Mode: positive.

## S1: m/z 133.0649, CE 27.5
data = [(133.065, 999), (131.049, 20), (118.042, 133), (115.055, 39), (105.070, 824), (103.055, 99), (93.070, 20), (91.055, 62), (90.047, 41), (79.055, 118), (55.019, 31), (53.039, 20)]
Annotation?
C9H9O+; most likely C9H8O as [M+H]+. No structure assigned.
Possible structures for C9H8O [M+H]+ (probability): 6-methyl-1-benzofuran, Cc1ccc2ccoc2c1, p=0.04; 4-Methylbenzofuran, Cc1cccc2occc12, p=0.03; 5-methyl-1-benzofuran, Cc1ccc2occc2c1, p=0.03; not listed, p=0.90
Annotated peaks: m/z 79.055 C6H7+ (loss of C3H2O); m/z 91.055 C7H7+ (loss of C2H2O); m/z 103.055 C8H7+ (loss of CH2O); m/z 105.070 C8H9+ (loss of CO); m/z 115.055 C9H7+ (loss of H2O); m/z 118.042 C8H6O+•; m/z 133.065 C9H9O+ precursor

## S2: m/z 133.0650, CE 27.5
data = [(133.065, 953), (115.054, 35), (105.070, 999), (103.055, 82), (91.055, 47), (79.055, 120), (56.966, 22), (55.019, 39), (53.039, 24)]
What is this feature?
Composition C9H9O+; not identified further.
Annotated peaks: m/z 79.055 C6H7+ (loss of C3H2O); m/z 91.055 C7H7+ (loss of C2H2O); m/z 103.055 C8H7+ (loss of CH2O); m/z 105.070 C8H9+ (loss of CO); m/z 133.065 C9H9O+ precursor

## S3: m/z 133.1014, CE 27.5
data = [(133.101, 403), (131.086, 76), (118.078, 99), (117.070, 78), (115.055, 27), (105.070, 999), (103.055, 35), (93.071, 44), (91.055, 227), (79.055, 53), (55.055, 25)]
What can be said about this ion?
Composition C10H13+; not identified further. Likely class: Benzene and substituted derivatives.
Annotated peaks: m/z 79.055 C6H7+ (loss of C4H6); m/z 91.055 C7H7+ (loss of C3H6); m/z 93.071 C7H9+ (loss of C3H4); m/z 105.070 C8H9+ (loss of C2H4); m/z 117.070 C9H9+ (loss of CH4); m/z 133.101 C10H13+ precursor

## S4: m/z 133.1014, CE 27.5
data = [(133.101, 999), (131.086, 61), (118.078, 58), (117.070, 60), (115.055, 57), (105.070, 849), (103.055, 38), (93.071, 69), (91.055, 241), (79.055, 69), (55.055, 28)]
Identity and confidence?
Composition C10H13+; not identified further. Likely class: Benzene and substituted derivatives.
Annotated peaks: m/z 79.055 C6H7+ (loss of C4H6); m/z 91.055 C7H7+ (loss of C3H6); m/z 93.071 C7H9+ (loss of C3H4); m/z 103.055 C8H7+ (loss of C2H6); m/z 105.070 C8H9+ (loss of C2H4); m/z 117.070 C9H9+ (loss of CH4); m/z 133.101 C10H13+ precursor

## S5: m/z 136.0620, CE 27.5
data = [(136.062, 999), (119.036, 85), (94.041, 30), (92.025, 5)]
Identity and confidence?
Composition C5H6N5+; not identified further.
Annotated peaks: m/z 92.025 C4H2N3+ (loss of CH4N2); m/z 94.041 C4H4N3+ (loss of CH2N2); m/z 119.036 C5H3N4+ (loss of NH3); m/z 136.062 C5H6N5+ precursor

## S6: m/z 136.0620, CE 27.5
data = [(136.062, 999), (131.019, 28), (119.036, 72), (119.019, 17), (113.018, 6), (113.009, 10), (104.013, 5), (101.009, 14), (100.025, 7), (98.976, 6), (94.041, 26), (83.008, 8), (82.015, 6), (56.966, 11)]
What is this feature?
Composition C5H6N5+; not identified further. Likely class: Imidazopyrimidines.
Annotated peaks: m/z 94.041 C4H4N3+ (loss of CH2N2); m/z 119.036 C5H3N4+ (loss of NH3); m/z 136.062 C5H6N5+ precursor

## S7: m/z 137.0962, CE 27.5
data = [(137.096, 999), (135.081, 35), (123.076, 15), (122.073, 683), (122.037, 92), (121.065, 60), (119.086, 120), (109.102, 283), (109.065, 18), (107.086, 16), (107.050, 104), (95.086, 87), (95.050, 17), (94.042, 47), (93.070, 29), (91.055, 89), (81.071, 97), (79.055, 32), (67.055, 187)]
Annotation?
Composition C9H13O+; not identified further.
Annotated peaks: m/z 67.055 C5H7+ (loss of C4H6O); m/z 79.055 C6H7+ (loss of C3H6O); m/z 81.071 C6H9+ (loss of C3H4O); m/z 91.055 C7H7+ (loss of C2H6O); m/z 93.070 C7H9+ (loss of C2H4O); m/z 95.086 C7H11+ (loss of C2H2O); m/z 107.050 C7H7O+ (loss of C2H6); m/z 109.102 C8H13+ (loss of CO); m/z 119.086 C9H11+ (loss of H2O); m/z 121.065 C8H9O+ (loss of CH4); m/z 122.073 C8H10O+•; m/z 137.096 C9H13O+ precursor

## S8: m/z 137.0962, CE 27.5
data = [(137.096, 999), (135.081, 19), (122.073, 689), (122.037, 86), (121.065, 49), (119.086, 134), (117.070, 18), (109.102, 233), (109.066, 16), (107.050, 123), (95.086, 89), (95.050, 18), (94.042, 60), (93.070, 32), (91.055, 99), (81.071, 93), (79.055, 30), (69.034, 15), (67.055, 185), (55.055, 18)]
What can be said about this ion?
Composition C9H13O+; not identified further.
Annotated peaks: m/z 67.055 C5H7+ (loss of C4H6O); m/z 79.055 C6H7+ (loss of C3H6O); m/z 81.071 C6H9+ (loss of C3H4O); m/z 91.055 C7H7+ (loss of C2H6O); m/z 93.070 C7H9+ (loss of C2H4O); m/z 95.086 C7H11+ (loss of C2H2O); m/z 107.050 C7H7O+ (loss of C2H6); m/z 109.102 C8H13+ (loss of CO); m/z 119.086 C9H11+ (loss of H2O); m/z 121.065 C8H9O+ (loss of CH4); m/z 122.073 C8H10O+•; m/z 137.096 C9H13O+ precursor

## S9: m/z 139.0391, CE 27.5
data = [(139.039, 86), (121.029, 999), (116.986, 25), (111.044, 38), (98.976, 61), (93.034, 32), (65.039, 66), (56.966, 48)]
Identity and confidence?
Salicylic acid, C7H6O3, [M+H]+, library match (level 2). SMILES O=C(O)c1ccccc1O. Class: Benzene and substituted derivatives. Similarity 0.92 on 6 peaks.
Annotated peaks: m/z 65.039 C5H5+ (loss of C2H2O3); m/z 93.034 C6H5O+ (loss of CH2O2); m/z 111.044 C6H7O2+ (loss of CO); m/z 121.029 C7H5O2+ (loss of H2O); m/z 139.039 C7H7O3+ precursor

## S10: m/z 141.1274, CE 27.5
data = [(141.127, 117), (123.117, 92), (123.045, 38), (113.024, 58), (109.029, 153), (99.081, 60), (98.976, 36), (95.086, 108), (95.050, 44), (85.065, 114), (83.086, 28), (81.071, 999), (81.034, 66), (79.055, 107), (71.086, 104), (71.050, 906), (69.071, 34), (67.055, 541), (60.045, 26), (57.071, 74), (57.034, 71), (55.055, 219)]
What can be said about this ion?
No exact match. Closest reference: Linalool, C=CC(C)(O)CCC=C(C)C ([M+H]+ 155.1430), shifted by -14.0157 (-CH2). 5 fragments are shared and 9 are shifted. That gives C9H16O ([M+H]+). Probably one CH2 fewer (demethylated form or lower homolog); the site is not known. The scaffold is a hypothesis. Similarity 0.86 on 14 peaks.
Annotated peaks: m/z 55.055 C4H7+ (loss of C5H10O); m/z 57.034 C3H5O+ (loss of C6H12); m/z 57.071 C4H9+ (loss of C5H8O); m/z 67.055 C5H7+ (loss of C4H10O); m/z 69.071 C5H9+ (loss of C4H8O); m/z 71.050 C4H7O+ (loss of C5H10); m/z 71.086 C5H11+ (loss of C4H6O); m/z 79.055 C6H7+ (loss of C3H10O); m/z 81.071 C6H9+ (loss of C3H8O); m/z 83.086 C6H11+ (loss of C3H6O); m/z 85.065 C5H9O+ (loss of C4H8); m/z 95.086 C7H11+ (loss of C2H6O); m/z 99.081 C6H11O+ (loss of C3H6); m/z 123.117 C9H15+ (loss of H2O); m/z 141.127 C9H17O+ precursor

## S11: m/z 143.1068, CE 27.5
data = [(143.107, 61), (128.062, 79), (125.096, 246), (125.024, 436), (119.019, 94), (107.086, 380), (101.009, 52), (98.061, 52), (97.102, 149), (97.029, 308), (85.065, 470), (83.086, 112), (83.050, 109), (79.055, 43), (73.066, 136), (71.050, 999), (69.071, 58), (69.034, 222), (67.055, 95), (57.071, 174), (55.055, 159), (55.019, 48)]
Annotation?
Composition C8H15O2+; not identified further.
Annotated peaks: m/z 55.019 C3H3O+ (loss of C5H12O); m/z 55.055 C4H7+ (loss of C4H8O2); m/z 57.071 C4H9+ (loss of C4H6O2); m/z 67.055 C5H7+ (loss of C3H8O2); m/z 69.034 C4H5O+ (loss of C4H10O); m/z 69.071 C5H9+ (loss of C3H6O2); m/z 71.050 C4H7O+ (loss of C4H8O); m/z 73.066 C4H9O+ (loss of C4H6O); m/z 79.055 C6H7+ (loss of C2H8O2); m/z 83.050 C5H7O+ (loss of C3H8O); m/z 83.086 C6H11+ (loss of C2H4O2); m/z 85.065 C5H9O+ (loss of C3H6O); m/z 97.102 C7H13+ (loss of CH2O2); m/z 107.086 C8H11+ (loss of 2 H2O); m/z 125.096 C8H13O+ (loss of H2O); m/z 143.107 C8H15O2+ precursor

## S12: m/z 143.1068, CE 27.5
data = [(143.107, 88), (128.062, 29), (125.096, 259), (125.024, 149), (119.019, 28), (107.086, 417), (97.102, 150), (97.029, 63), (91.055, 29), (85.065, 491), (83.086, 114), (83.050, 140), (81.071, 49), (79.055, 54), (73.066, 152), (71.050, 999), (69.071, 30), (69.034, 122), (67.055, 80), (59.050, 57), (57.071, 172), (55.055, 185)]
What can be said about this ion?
C8H15O2+; most likely C8H14O2 as [M+H]+. No structure assigned.
Annotated peaks: m/z 55.055 C4H7+ (loss of C4H8O2); m/z 57.071 C4H9+ (loss of C4H6O2); m/z 59.050 C3H7O+ (loss of C5H8O); m/z 67.055 C5H7+ (loss of C3H8O2); m/z 69.034 C4H5O+ (loss of C4H10O); m/z 71.050 C4H7O+ (loss of C4H8O); m/z 73.066 C4H9O+ (loss of C4H6O); m/z 79.055 C6H7+ (loss of C2H8O2); m/z 81.071 C6H9+ (loss of C2H6O2); m/z 83.050 C5H7O+ (loss of C3H8O); m/z 83.086 C6H11+ (loss of C2H4O2); m/z 85.065 C5H9O+ (loss of C3H6O); m/z 97.102 C7H13+ (loss of CH2O2); m/z 107.086 C8H11+ (loss of 2 H2O); m/z 125.096 C8H13O+ (loss of H2O); m/z 143.107 C8H15O2+ precursor

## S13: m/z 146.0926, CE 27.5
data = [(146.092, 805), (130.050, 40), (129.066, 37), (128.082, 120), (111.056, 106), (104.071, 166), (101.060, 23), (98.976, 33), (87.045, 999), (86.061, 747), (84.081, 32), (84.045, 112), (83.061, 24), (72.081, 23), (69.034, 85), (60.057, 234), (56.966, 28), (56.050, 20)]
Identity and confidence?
[M+H]+, C5H11N3O2, N=C(N)NCCCC(=O)O, 4-guanidinobutanoic acid [level 2]. Belongs to Organic acids and derivatives > Carboxylic acids and derivatives. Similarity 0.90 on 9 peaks.
Annotated peaks: m/z 69.034 C4H5O+ (loss of CH7N3O); m/z 83.061 C4H7N2+ (loss of CH5NO2); m/z 86.061 C4H8NO+ (loss of CH4N2O); m/z 87.045 C4H7O2+ (loss of CH5N3); m/z 104.071 C4H10NO2+ (loss of CH2N2); m/z 111.056 C5H7N2O+ (loss of H2O + NH3); m/z 128.082 C5H10N3O+ (loss of H2O); m/z 129.066 C5H9N2O2+ (loss of NH3); m/z 146.092 C5H12N3O2+ precursor

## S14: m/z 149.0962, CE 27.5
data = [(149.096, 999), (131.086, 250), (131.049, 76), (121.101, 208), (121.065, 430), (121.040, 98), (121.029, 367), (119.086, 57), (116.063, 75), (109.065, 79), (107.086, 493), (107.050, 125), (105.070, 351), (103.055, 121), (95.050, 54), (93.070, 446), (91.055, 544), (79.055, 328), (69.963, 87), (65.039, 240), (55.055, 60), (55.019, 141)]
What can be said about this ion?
Composition C10H13O+; not identified further.
Annotated peaks: m/z 55.019 C3H3O+ (loss of C7H10); m/z 55.055 C4H7+ (loss of C6H6O); m/z 65.039 C5H5+ (loss of C5H8O); m/z 79.055 C6H7+ (loss of C4H6O); m/z 91.055 C7H7+ (loss of C3H6O); m/z 93.070 C7H9+ (loss of C3H4O); m/z 95.050 C6H7O+ (loss of C4H6); m/z 103.055 C8H7+ (loss of C2H6O); m/z 105.070 C8H9+ (loss of C2H4O); m/z 107.050 C7H7O+ (loss of C3H6); m/z 107.086 C8H11+ (loss of C2H2O); m/z 109.065 C7H9O+ (loss of C3H4); m/z 116.063 C9H8+•; m/z 119.086 C9H11+ (loss of CH2O); m/z 121.065 C8H9O+ (loss of C2H4); m/z 121.101 C9H13+ (loss of CO); m/z 131.086 C10H11+ (loss of H2O); m/z 149.096 C10H13O+ precursor

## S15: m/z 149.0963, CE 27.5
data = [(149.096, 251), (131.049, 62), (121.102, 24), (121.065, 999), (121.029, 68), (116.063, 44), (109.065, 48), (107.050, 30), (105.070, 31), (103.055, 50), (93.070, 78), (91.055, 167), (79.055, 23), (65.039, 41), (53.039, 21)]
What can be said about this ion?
Composition C10H13O+; not identified further.
Annotated peaks: m/z 65.039 C5H5+ (loss of C5H8O); m/z 91.055 C7H7+ (loss of C3H6O); m/z 93.070 C7H9+ (loss of C3H4O); m/z 103.055 C8H7+ (loss of C2H6O); m/z 109.065 C7H9O+ (loss of C3H4); m/z 121.065 C8H9O+ (loss of C2H4); m/z 149.096 C10H13O+ precursor

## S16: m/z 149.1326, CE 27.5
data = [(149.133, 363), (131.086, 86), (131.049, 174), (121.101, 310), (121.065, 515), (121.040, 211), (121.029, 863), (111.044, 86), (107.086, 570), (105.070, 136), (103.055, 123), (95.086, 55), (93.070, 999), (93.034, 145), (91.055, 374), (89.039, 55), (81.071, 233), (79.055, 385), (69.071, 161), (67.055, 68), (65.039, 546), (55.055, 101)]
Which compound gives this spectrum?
Composition C11H17+; not identified further.
Annotated peaks: m/z 55.055 C4H7+ (loss of C7H10); m/z 65.039 C5H5+ (loss of C6H12); m/z 67.055 C5H7+ (loss of C6H10); m/z 69.071 C5H9+ (loss of C6H8); m/z 79.055 C6H7+ (loss of C5H10); m/z 81.071 C6H9+ (loss of C5H8); m/z 91.055 C7H7+ (loss of C4H10); m/z 93.070 C7H9+ (loss of C4H8); m/z 95.086 C7H11+ (loss of C4H6); m/z 105.070 C8H9+ (loss of C3H8); m/z 107.086 C8H11+ (loss of C3H6); m/z 121.101 C9H13+ (loss of C2H4); m/z 149.133 C11H17+ precursor

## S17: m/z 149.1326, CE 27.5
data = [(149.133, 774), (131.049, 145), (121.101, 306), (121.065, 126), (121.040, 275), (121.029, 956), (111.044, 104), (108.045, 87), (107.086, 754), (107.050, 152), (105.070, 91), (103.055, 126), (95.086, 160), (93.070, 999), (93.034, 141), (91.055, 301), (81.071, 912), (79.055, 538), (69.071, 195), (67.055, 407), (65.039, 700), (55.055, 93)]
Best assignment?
Composition C11H17+; not identified further.
Annotated peaks: m/z 55.055 C4H7+ (loss of C7H10); m/z 65.039 C5H5+ (loss of C6H12); m/z 67.055 C5H7+ (loss of C6H10); m/z 69.071 C5H9+ (loss of C6H8); m/z 79.055 C6H7+ (loss of C5H10); m/z 81.071 C6H9+ (loss of C5H8); m/z 91.055 C7H7+ (loss of C4H10); m/z 93.070 C7H9+ (loss of C4H8); m/z 95.086 C7H11+ (loss of C4H6); m/z 105.070 C8H9+ (loss of C3H8); m/z 107.086 C8H11+ (loss of C3H6); m/z 121.101 C9H13+ (loss of C2H4); m/z 149.133 C11H17+ precursor

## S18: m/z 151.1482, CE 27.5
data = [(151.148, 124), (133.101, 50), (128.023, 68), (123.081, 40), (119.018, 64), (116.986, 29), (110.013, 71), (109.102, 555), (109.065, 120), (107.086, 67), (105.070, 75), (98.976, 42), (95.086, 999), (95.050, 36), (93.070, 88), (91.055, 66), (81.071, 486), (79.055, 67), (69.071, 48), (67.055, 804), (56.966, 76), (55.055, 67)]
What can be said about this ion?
Composition C11H19+; not identified further.
Annotated peaks: m/z 55.055 C4H7+ (loss of C7H12); m/z 67.055 C5H7+ (loss of C6H12); m/z 69.071 C5H9+ (loss of C6H10); m/z 79.055 C6H7+ (loss of C5H12); m/z 81.071 C6H9+ (loss of C5H10); m/z 93.070 C7H9+ (loss of C4H10); m/z 95.086 C7H11+ (loss of C4H8); m/z 107.086 C8H11+ (loss of C3H8); m/z 109.102 C8H13+ (loss of C3H6); m/z 151.148 C11H19+ precursor

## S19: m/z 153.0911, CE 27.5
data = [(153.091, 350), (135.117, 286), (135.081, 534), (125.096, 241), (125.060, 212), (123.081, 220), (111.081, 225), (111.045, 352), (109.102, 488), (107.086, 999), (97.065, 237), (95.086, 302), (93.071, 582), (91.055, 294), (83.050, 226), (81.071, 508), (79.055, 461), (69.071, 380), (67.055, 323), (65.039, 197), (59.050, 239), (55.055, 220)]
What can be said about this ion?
Formula only (level 4): ion C9H13O2+; adduct uncertain.
Annotated peaks: m/z 55.055 C4H7+ (loss of C5H6O2); m/z 59.050 C3H7O+ (loss of C6H6O); m/z 65.039 C5H5+ (loss of C4H8O2); m/z 67.055 C5H7+ (loss of C4H6O2); m/z 69.071 C5H9+ (loss of C4H4O2); m/z 79.055 C6H7+ (loss of C3H6O2); m/z 81.071 C6H9+ (loss of C3H4O2); m/z 83.050 C5H7O+ (loss of C4H6O); m/z 91.055 C7H7+ (loss of C2H6O2); m/z 93.071 C7H9+ (loss of C2H4O2); m/z 95.086 C7H11+ (loss of C2H2O2); m/z 97.065 C6H9O+ (loss of C3H4O); m/z 107.086 C8H11+ (loss of CH2O2); m/z 109.102 C8H13+ (loss of CO2); m/z 111.045 C6H7O2+ (loss of C3H6); m/z 111.081 C7H11O+ (loss of C2H2O); m/z 123.081 C8H11O+ (loss of CH2O); m/z 125.060 C7H9O2+ (loss of C2H4); m/z 125.096 C8H13O+ (loss of CO); m/z 135.081 C9H11O+ (loss of H2O); m/z 153.091 C9H13O2+ precursor

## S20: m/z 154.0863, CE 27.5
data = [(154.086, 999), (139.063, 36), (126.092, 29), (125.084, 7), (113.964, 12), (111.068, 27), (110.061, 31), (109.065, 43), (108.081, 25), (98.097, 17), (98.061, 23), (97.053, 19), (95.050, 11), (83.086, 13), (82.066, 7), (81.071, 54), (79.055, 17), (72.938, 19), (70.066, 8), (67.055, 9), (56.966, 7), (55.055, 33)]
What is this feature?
C8H12NO2+; most likely C8H11NO2 as [M+H]+. No structure assigned.
Annotated peaks: m/z 55.055 C4H7+ (loss of C4H5NO2); m/z 67.055 C5H7+ (loss of C3H5NO2); m/z 70.066 C4H8N+ (loss of C4H4O2); m/z 79.055 C6H7+ (loss of C2H5NO2); m/z 81.071 C6H9+ (loss of C2H3NO2); m/z 82.066 C5H8N+ (loss of C3H4O2); m/z 83.086 C6H11+ (loss of C2HNO2); m/z 95.050 C6H7O+ (loss of C2H5NO); m/z 98.061 C5H8NO+ (loss of C3H4O); m/z 98.097 C6H12N+ (loss of C2O2); m/z 108.081 C7H10N+ (loss of CH2O2); m/z 109.065 C7H9O+ (loss of CH3NO); m/z 110.061 C6H8NO+ (loss of C2H4O); m/z 126.092 C7H12NO+ (loss of CO); m/z 139.063 C7H9NO2+•; m/z 154.086 C8H12NO2+ precursor

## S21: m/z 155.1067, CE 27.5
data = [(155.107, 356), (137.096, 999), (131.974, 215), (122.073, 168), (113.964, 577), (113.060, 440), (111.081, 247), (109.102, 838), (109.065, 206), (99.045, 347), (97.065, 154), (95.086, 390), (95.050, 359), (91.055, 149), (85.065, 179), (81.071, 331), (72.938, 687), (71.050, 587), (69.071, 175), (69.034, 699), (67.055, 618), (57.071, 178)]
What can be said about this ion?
C9H15O2+; most likely C9H14O2 as [M+H]+. No structure assigned.
Annotated peaks: m/z 57.071 C4H9+ (loss of C5H6O2); m/z 67.055 C5H7+ (loss of C4H8O2); m/z 69.034 C4H5O+ (loss of C5H10O); m/z 69.071 C5H9+ (loss of C4H6O2); m/z 71.050 C4H7O+ (loss of C5H8O); m/z 81.071 C6H9+ (loss of C3H6O2); m/z 85.065 C5H9O+ (loss of C4H6O); m/z 91.055 C7H7+ (loss of C2H8O2); m/z 95.050 C6H7O+ (loss of C3H8O); m/z 95.086 C7H11+ (loss of C2H4O2); m/z 97.065 C6H9O+ (loss of C3H6O); m/z 99.045 C5H7O2+ (loss of C4H8); m/z 109.065 C7H9O+ (loss of C2H6O); m/z 109.102 C8H13+ (loss of CH2O2); m/z 111.081 C7H11O+ (loss of C2H4O); m/z 113.060 C6H9O2+ (loss of C3H6); m/z 122.073 C8H10O+•; m/z 137.096 C9H13O+ (loss of H2O); m/z 155.107 C9H15O2+ precursor

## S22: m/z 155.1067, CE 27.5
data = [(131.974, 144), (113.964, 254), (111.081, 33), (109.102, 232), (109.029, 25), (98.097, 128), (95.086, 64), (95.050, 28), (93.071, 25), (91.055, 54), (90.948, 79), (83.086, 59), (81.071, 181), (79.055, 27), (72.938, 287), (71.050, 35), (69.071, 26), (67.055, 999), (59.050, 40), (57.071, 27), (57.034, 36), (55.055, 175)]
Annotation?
C9H15O2+; most likely C9H14O2 as [M+H]+. No structure assigned.
Annotated peaks: m/z 55.055 C4H7+; m/z 59.050 C3H7O+ (loss of C6H8O); m/z 67.055 C5H7+ (loss of C4H8O2); m/z 81.071 C6H9+ (loss of C3H6O2); m/z 83.086 C6H11+ (loss of C3H4O2); m/z 91.055 C7H7+ (loss of C2H8O2); m/z 95.086 C7H11+ (loss of C2H4O2); m/z 109.102 C8H13+ (loss of CH2O2)

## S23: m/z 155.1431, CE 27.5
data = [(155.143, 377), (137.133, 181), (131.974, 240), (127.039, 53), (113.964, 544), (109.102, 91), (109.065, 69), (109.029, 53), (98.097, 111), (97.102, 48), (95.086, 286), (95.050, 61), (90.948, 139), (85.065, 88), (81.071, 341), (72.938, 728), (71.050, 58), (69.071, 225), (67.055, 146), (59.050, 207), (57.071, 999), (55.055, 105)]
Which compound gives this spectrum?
C10H19O+; most likely C10H18O as [M+H]+. No structure assigned.
Annotated peaks: m/z 55.055 C4H7+; m/z 57.071 C4H9+ (loss of C6H10O); m/z 59.050 C3H7O+ (loss of C7H12); m/z 67.055 C5H7+ (loss of C5H12O); m/z 69.071 C5H9+ (loss of C5H10O); m/z 71.050 C4H7O+ (loss of C6H12); m/z 81.071 C6H9+ (loss of C4H10O); m/z 85.065 C5H9O+ (loss of C5H10); m/z 95.086 C7H11+ (loss of C3H8O); m/z 97.102 C7H13+ (loss of C3H6O); m/z 109.102 C8H13+ (loss of C2H6O); m/z 137.133 C10H17+ (loss of H2O); m/z 155.143 C10H19O+ precursor

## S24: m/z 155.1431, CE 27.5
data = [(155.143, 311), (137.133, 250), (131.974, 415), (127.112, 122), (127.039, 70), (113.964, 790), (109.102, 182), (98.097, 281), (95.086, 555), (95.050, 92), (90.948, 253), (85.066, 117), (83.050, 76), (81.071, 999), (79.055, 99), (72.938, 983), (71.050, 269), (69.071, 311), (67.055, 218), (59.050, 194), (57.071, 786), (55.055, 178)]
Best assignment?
C10H19O+; most likely C10H18O as [M+H]+. No structure assigned.
Annotated peaks: m/z 55.055 C4H7+; m/z 57.071 C4H9+ (loss of C6H10O); m/z 59.050 C3H7O+ (loss of C7H12); m/z 67.055 C5H7+ (loss of C5H12O); m/z 69.071 C5H9+ (loss of C5H10O); m/z 71.050 C4H7O+ (loss of C6H12); m/z 79.055 C6H7+ (loss of C4H12O); m/z 81.071 C6H9+ (loss of C4H10O); m/z 83.050 C5H7O+ (loss of C5H12); m/z 85.066 C5H9O+ (loss of C5H10); m/z 95.086 C7H11+ (loss of C3H8O); m/z 109.102 C8H13+ (loss of C2H6O); m/z 127.112 C8H15O+ (loss of C2H4); m/z 137.133 C10H17+ (loss of H2O); m/z 155.143 C10H19O+ precursor

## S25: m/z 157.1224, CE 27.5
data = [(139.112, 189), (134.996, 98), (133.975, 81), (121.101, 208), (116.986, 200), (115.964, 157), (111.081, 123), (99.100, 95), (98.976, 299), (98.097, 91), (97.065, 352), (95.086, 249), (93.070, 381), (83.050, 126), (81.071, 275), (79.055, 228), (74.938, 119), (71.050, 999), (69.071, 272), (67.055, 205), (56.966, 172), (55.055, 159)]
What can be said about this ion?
Composition C9H17O2+; not identified further.
Annotated peaks: m/z 55.055 C4H7+; m/z 67.055 C5H7+ (loss of C4H10O2); m/z 69.071 C5H9+ (loss of C4H8O2); m/z 71.050 C4H7O+ (loss of C5H10O); m/z 79.055 C6H7+ (loss of C3H10O2); m/z 81.071 C6H9+ (loss of C3H8O2); m/z 83.050 C5H7O+ (loss of C4H10O); m/z 93.070 C7H9+ (loss of C2H8O2); m/z 95.086 C7H11+ (loss of C2H6O2); m/z 97.065 C6H9O+ (loss of C3H8O); m/z 111.081 C7H11O+ (loss of C2H6O); m/z 121.101 C9H13+ (loss of 2 H2O); m/z 139.112 C9H15O+ (loss of H2O)

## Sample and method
Species named by the depositors: Salix chienii
MS platform: Q Exactive
Data set: Reference metabolome of Salix chienii, several tissues, redundant spectra removed
